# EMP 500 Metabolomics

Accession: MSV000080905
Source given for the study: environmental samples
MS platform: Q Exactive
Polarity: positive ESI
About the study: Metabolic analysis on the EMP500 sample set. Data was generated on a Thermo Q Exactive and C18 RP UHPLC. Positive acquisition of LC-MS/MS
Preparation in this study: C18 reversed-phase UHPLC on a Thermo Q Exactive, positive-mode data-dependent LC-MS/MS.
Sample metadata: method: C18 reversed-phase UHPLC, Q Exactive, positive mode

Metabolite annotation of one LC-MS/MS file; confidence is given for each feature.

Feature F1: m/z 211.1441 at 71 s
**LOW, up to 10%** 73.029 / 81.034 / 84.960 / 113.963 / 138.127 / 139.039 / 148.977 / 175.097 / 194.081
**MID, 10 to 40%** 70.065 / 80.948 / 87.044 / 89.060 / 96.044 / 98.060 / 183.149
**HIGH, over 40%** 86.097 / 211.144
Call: Composition C11H19N2O2+; not identified further. Likely class: Carboxylic acids and derivatives. (p = 1.00).
Peak assignments: 70.065: C4H8N+; 73.029: C3H5O2+; 81.034: C5H5O+; 86.097: C5H12N+; 87.044: C4H7O2+; 96.044: C5H6NO+; 98.060: C5H8NO+; 138.127: C9H16N+; 183.149: C10H19N2O+; 211.144: precursor
Ranked candidates for C11H18N2O2 [M+H]+: Cyclo(proline-leucine), CC(C)CC1NC(=O)C2CCCN2C1=O, p=0.13; not listed, p=0.87

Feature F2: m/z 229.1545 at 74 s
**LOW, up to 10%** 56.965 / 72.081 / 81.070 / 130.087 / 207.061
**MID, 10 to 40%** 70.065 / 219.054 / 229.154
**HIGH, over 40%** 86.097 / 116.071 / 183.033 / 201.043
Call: C11H21N2O3+; most likely C11H20N2O3 as [M+H]+. No structure assigned. Likely class: Carboxylic acids and derivatives. (p = 0.95).
Peak assignments: 70.065: C4H8N+; 86.097: C5H12N+; 116.071: C5H10NO2+; 229.154: precursor
Ranked candidates for C11H20N2O3 [M+H]+: H-Ile-Pro-OH, CCC(C)C(N)C(=O)N1CCCC1C(=O)O, p=0.16; Leucylproline, CC(C)CC(N)C(=O)N1CCCC1C(=O)O, p=0.11; not listed, p=0.73

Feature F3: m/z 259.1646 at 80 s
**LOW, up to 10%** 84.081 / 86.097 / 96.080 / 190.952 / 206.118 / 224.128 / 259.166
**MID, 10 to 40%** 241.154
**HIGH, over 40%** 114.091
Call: C12H23N2O4+; most likely C12H22N2O4 as [M+H]+. No structure assigned. (p = 0.97).
Peak assignments: 84.081: C5H10N+; 86.097: C5H12N+; 96.080: C6H10N+; 114.091: C6H12NO+; 206.118: C12H16NO2+; 224.128: C12H18NO3+; 241.154: C12H21N2O3+; 259.166: precursor
Ranked candidates for C12H22N2O4 [M+H]+: NC(=O)CCCCCNC(=O)CCCCC(=O)O (in silico), p=0.15; not listed, p=0.85

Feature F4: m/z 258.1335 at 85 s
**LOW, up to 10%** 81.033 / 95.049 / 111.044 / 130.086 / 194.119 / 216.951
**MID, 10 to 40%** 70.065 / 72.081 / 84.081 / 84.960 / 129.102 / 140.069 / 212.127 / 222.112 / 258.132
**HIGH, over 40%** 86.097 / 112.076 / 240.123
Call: C12H20NO5+; most likely C12H19NO5 as [M+H]+. No structure assigned. (p = 0.78).
Peak assignments: 70.065: C4H8N+; 72.081: C4H10N+; 81.033: C5H5O+; 84.081: C5H10N+; 86.097: C5H12N+; 95.049: C6H7O+; 111.044: C6H7O2+; 112.076: C6H10NO+; 130.086: C6H12NO2+; 212.127: C11H18NO3+; 222.112: C12H16NO3+; 240.123: C12H18NO4+; 258.132: precursor

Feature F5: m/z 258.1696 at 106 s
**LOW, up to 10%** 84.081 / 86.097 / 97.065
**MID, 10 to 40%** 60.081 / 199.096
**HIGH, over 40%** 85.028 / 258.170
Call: CAR 6:1, C13H23NO4, [M+H]+; acylcarnitine by its class-specific fragments.
Peak assignments: 60.081: C3H10N+; 85.028: C4H5O2+; 86.097: C5H12N+; 199.096: C10H15O4+; 258.170: precursor
